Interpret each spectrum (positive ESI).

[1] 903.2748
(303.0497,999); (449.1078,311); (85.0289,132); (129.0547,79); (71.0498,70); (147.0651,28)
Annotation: CC1OC(OCC2OC(Oc3c(-c4ccc(O)cc4)oc4cc(OC5OC(CO)C(O)C(O)C5OC5OC(C)C(O)C(O)C5O)cc(O)c4c3=O)C(O)C(O)C2O)C(O)C(O)C1O or a close isomer (C39H50O24, [M+H]+). Eluted at 1.9 min.
Annotated peaks: 71.0498 = C4H7O+; 85.0289 = C4H5O2+; 129.0547 = C6H9O3+; 303.0497 = C15H11O7+; 449.1078 = C21H21O11+

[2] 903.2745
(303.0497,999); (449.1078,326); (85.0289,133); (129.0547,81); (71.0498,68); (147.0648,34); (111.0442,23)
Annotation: CC1OC(OCC2OC(Oc3c(-c4ccc(O)cc4)oc4cc(OC5OC(CO)C(O)C(O)C5OC5OC(C)C(O)C(O)C5O)cc(O)c4c3=O)C(O)C(O)C2O)C(O)C(O)C1O or a close isomer (C39H50O24, [M+H]+). Likely class: Flavonoids. Eluted at 2.0 min.
Annotated peaks: 71.0498 = C4H7O+; 85.0289 = C4H5O2+; 129.0547 = C6H9O3+; 303.0497 = C15H11O7+; 449.1078 = C21H21O11+

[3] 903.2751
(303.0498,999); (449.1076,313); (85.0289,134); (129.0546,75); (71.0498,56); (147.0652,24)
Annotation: CC1OC(OCC2OC(Oc3c(-c4ccc(O)cc4)oc4cc(OC5OC(CO)C(O)C(O)C5OC5OC(C)C(O)C(O)C5O)cc(O)c4c3=O)C(O)C(O)C2O)C(O)C(O)C1O or a close isomer (C39H50O24, [M+H]+). Eluted at 2.0 min.
Annotated peaks: 71.0498 = C4H7O+; 85.0289 = C4H5O2+; 129.0546 = C6H9O3+; 303.0498 = C15H11O7+; 449.1076 = C21H21O11+

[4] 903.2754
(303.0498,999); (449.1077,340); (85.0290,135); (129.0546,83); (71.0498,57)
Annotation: CC1OC(OCC2OC(Oc3c(-c4ccc(O)cc4)oc4cc(OC5OC(CO)C(O)C(O)C5OC5OC(C)C(O)C(O)C5O)cc(O)c4c3=O)C(O)C(O)C2O)C(O)C(O)C1O or a close isomer (C39H50O24, [M+H]+). Likely class: Flavonoids. Eluted at 2.0 min.
Annotated peaks: 71.0498 = C4H7O+; 85.0290 = C4H5O2+; 129.0546 = C6H9O3+; 303.0498 = C15H11O7+; 449.1077 = C21H21O11+

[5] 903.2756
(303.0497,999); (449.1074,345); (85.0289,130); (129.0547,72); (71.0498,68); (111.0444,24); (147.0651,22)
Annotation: CC1OC(OCC2OC(Oc3c(-c4ccc(O)cc4)oc4cc(OC5OC(CO)C(O)C(O)C5OC5OC(C)C(O)C(O)C5O)cc(O)c4c3=O)C(O)C(O)C2O)C(O)C(O)C1O or a close isomer (C39H50O24, [M+H]+). Eluted at 2.0 min.
Annotated peaks: 71.0498 = C4H7O+; 85.0289 = C4H5O2+; 129.0547 = C6H9O3+; 303.0497 = C15H11O7+; 449.1074 = C21H21O11+

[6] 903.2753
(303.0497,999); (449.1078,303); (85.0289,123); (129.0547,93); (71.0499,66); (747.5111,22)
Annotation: CC1OC(OCC2OC(Oc3c(-c4ccc(O)cc4)oc4cc(OC5OC(CO)C(O)C(O)C5OC5OC(C)C(O)C(O)C5O)cc(O)c4c3=O)C(O)C(O)C2O)C(O)C(O)C1O or a close isomer (C39H50O24, [M+H]+). Eluted at 2.0 min.
Annotated peaks: 71.0499 = C4H7O+; 85.0289 = C4H5O2+; 129.0547 = C6H9O3+; 303.0497 = C15H11O7+; 449.1078 = C21H21O11+

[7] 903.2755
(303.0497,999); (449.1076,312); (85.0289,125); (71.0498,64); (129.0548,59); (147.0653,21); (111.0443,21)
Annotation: CC1OC(OCC2OC(Oc3c(-c4ccc(O)cc4)oc4cc(OC5OC(CO)C(O)C(O)C5OC5OC(C)C(O)C(O)C5O)cc(O)c4c3=O)C(O)C(O)C2O)C(O)C(O)C1O or a close isomer (C39H50O24, [M+H]+). Eluted at 2.0 min.
Annotated peaks: 71.0498 = C4H7O+; 85.0289 = C4H5O2+; 129.0548 = C6H9O3+; 303.0497 = C15H11O7+; 449.1076 = C21H21O11+

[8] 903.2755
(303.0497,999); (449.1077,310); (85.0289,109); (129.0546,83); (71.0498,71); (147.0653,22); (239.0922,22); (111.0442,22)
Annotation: CC1OC(OCC2OC(Oc3c(-c4ccc(O)cc4)oc4cc(OC5OC(CO)C(O)C(O)C5OC5OC(C)C(O)C(O)C5O)cc(O)c4c3=O)C(O)C(O)C2O)C(O)C(O)C1O or a close isomer (C39H50O24, [M+H]+). Likely class: Flavonoids. Eluted at 2.0 min.
Annotated peaks: 71.0498 = C4H7O+; 85.0289 = C4H5O2+; 129.0546 = C6H9O3+; 303.0497 = C15H11O7+; 449.1077 = C21H21O11+

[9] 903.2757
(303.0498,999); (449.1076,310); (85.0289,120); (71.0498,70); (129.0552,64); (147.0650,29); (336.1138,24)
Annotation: CC1OC(OCC2OC(Oc3c(-c4ccc(O)cc4)oc4cc(OC5OC(CO)C(O)C(O)C5OC5OC(C)C(O)C(O)C5O)cc(O)c4c3=O)C(O)C(O)C2O)C(O)C(O)C1O or a close isomer (C39H50O24, [M+H]+). Eluted at 2.1 min.
Annotated peaks: 71.0498 = C4H7O+; 85.0289 = C4H5O2+; 129.0552 = C6H9O3+; 303.0498 = C15H11O7+; 449.1076 = C21H21O11+

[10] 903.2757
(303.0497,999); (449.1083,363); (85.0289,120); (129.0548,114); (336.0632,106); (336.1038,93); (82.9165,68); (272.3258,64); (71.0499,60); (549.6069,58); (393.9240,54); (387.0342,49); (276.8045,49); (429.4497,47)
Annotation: CC1OC(OCC2OC(Oc3c(-c4ccc(O)cc4)oc4cc(OC5OC(CO)C(O)C(O)C5OC5OC(C)C(O)C(O)C5O)cc(O)c4c3=O)C(O)C(O)C2O)C(O)C(O)C1O or a close isomer (C39H50O24, [M+H]+). Likely class: Flavonoids. Eluted at 2.1 min.
Annotated peaks: 71.0499 = C4H7O+; 85.0289 = C4H5O2+; 129.0548 = C6H9O3+; 303.0497 = C15H11O7+; 336.0632 = C19H12O6+•; 387.0342 = C18H11O10+; 449.1083 = C21H21O11+

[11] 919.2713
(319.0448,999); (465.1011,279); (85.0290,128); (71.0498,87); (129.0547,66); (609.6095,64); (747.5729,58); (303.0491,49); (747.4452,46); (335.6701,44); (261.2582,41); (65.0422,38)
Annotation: Likely formula C39H50O25 ([M+H]+, ion C39H51O25+). Eluted at 3.5 min.
Annotated peaks: 71.0498 = C4H7O+; 85.0290 = C4H5O2+; 129.0547 = C6H9O3+; 261.2582 = C19H33+; 303.0491 = C15H11O7+; 319.0448 = C15H11O8+; 465.1011 = C21H21O12+

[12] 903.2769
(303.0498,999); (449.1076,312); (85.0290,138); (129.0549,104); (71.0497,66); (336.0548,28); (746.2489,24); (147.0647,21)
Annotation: CC1OC(OCC2OC(Oc3c(-c4ccc(O)cc4)oc4cc(OC5OC(CO)C(O)C(O)C5OC5OC(C)C(O)C(O)C5O)cc(O)c4c3=O)C(O)C(O)C2O)C(O)C(O)C1O or a close isomer (C39H50O24, [M+H]+). Likely class: Flavonoids. Eluted at 3.6 min.
Annotated peaks: 71.0497 = C4H7O+; 85.0290 = C4H5O2+; 129.0549 = C6H9O3+; 303.0498 = C15H11O7+; 449.1076 = C21H21O11+

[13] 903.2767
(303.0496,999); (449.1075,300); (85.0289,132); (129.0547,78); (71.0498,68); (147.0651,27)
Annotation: CC1OC(OCC2OC(Oc3c(-c4ccc(O)cc4)oc4cc(OC5OC(CO)C(O)C(O)C5OC5OC(C)C(O)C(O)C5O)cc(O)c4c3=O)C(O)C(O)C2O)C(O)C(O)C1O or a close isomer (C39H50O24, [M+H]+). Eluted at 3.6 min.
Annotated peaks: 71.0498 = C4H7O+; 85.0289 = C4H5O2+; 129.0547 = C6H9O3+; 303.0496 = C15H11O7+; 449.1075 = C21H21O11+

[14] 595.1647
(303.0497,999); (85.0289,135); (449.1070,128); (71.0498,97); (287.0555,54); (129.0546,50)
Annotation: Quercetin-3,7-O-alpha-L-dirhamnopyranoside, C27H30O15, [M+H]+, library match (level 2). SMILES c1c(-c2oc3cc(OC4OC(C)C(O)C(O)C4O)cc(O)c3c(=O)c2OC2OC(C)C(O)C(O)C2O)ccc(O)c1O Regioisomers cannot be ruled out by MS2. Eluted at 3.6 min.
Annotated peaks: 71.0498 = C4H7O+; 85.0289 = C4H5O2+; 129.0546 = C6H9O3+; 287.0555 = C15H11O6+; 303.0497 = C15H11O7+; 449.1070 = C21H21O11+

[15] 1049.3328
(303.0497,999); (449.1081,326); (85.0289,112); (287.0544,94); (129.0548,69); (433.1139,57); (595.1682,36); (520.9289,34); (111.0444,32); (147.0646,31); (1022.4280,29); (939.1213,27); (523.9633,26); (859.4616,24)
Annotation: Likely formula C45H60O28 ([M+H]+, ion C45H61O28+). Eluted at 3.6 min.
Annotated peaks: 85.0289 = C4H5O2+; 129.0548 = C6H9O3+; 287.0544 = C15H11O6+; 303.0497 = C15H11O7+; 433.1139 = C21H21O10+; 449.1081 = C21H21O11+
Ranked candidates for C45H60O28 [M+H]+: 0.18 CC1OC(OCC2OC(Oc3c(-c4ccc(O)c(O)c4)oc4cc(OC5OC(C)C(O)C(O)C5O)cc(O)c4c3=O)C(OC3OC(C)C(O)C(OC4OC(C)C(O)C(O)C4O)C3O)C(O)C2O)C(O)C(O)C1O; 0.04 CC1OC(Oc2cc(O)c3c(=O)c(OC4OC(COC5OC(C)C(O)C(OC6OC(C)C(O)C(O)C6O)C5O)C(O)C(O)C4OC4OC(C)C(O)C(O)C4O)c(-c4ccc(O)c(O)c4)oc3c2)C(O)C(O)C1O; 0.78 something else

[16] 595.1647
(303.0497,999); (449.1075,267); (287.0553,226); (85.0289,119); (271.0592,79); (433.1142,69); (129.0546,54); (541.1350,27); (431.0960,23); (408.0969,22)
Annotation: [M+H]+, C27H30O15, CC1OC(Oc2cc(O)c3c(=O)c(OC4OC(C)C(O)C(O)C4O)c(-c4ccc(O)c(O)c4)oc3c2)C(O)C(O)C1O, Quercetin-3,7-O-alpha-L-dirhamnopyranoside [level 2] No standard was run, so an isomer is possible. Eluted at 3.6 min.
Annotated peaks: 85.0289 = C4H5O2+; 129.0546 = C6H9O3+; 287.0553 = C15H11O6+; 303.0497 = C15H11O7+; 433.1142 = C21H21O10+; 449.1075 = C21H21O11+

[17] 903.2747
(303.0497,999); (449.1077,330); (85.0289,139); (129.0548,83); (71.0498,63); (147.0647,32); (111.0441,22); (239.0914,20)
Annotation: CC1OC(OCC2OC(Oc3c(-c4ccc(O)cc4)oc4cc(OC5OC(CO)C(O)C(O)C5OC5OC(C)C(O)C(O)C5O)cc(O)c4c3=O)C(O)C(O)C2O)C(O)C(O)C1O or a close isomer (C39H50O24, [M+H]+). Eluted at 3.6 min.
Annotated peaks: 71.0498 = C4H7O+; 85.0289 = C4H5O2+; 129.0548 = C6H9O3+; 303.0497 = C15H11O7+; 449.1077 = C21H21O11+

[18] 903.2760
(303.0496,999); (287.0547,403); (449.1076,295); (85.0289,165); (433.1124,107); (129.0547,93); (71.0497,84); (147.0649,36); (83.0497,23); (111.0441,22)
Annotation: CC1OC(OCC2OC(Oc3c(-c4ccc(O)cc4)oc4cc(OC5OC(CO)C(O)C(O)C5OC5OC(C)C(O)C(O)C5O)cc(O)c4c3=O)C(O)C(O)C2O)C(O)C(O)C1O or a close isomer (C39H50O24, [M+H]+). Likely class: Flavonoids. Eluted at 3.7 min.
Annotated peaks: 71.0497 = C4H7O+; 85.0289 = C4H5O2+; 129.0547 = C6H9O3+; 287.0547 = C15H11O6+; 303.0496 = C15H11O7+; 433.1124 = C21H21O10+; 449.1076 = C21H21O11+

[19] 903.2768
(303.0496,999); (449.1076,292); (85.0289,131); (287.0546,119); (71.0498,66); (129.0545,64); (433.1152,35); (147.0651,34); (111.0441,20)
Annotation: CC1OC(OCC2OC(Oc3c(-c4ccc(O)cc4)oc4cc(OC5OC(CO)C(O)C(O)C5OC5OC(C)C(O)C(O)C5O)cc(O)c4c3=O)C(O)C(O)C2O)C(O)C(O)C1O or a close isomer (C39H50O24, [M+H]+). Eluted at 3.7 min.
Annotated peaks: 71.0498 = C4H7O+; 85.0289 = C4H5O2+; 129.0545 = C6H9O3+; 287.0546 = C15H11O6+; 303.0496 = C15H11O7+; 449.1076 = C21H21O11+

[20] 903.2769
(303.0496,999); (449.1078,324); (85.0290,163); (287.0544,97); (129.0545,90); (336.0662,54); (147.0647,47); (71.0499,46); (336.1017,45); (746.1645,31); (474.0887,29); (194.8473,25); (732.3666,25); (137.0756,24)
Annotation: CC1OC(OCC2OC(Oc3c(-c4ccc(O)cc4)oc4cc(OC5OC(CO)C(O)C(O)C5OC5OC(C)C(O)C(O)C5O)cc(O)c4c3=O)C(O)C(O)C2O)C(O)C(O)C1O or a close isomer (C39H50O24, [M+H]+). Eluted at 3.7 min.
Annotated peaks: 71.0499 = C4H7O+; 85.0290 = C4H5O2+; 129.0545 = C6H9O3+; 147.0647 = C6H11O4+; 287.0544 = C15H11O6+; 303.0496 = C15H11O7+; 449.1078 = C21H21O11+

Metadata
Organism: Sesbania emerus
Acquired on: Orbitrap Fusion
Sample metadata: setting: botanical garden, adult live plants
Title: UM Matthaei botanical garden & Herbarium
Tags: Plant peptides
MassIVE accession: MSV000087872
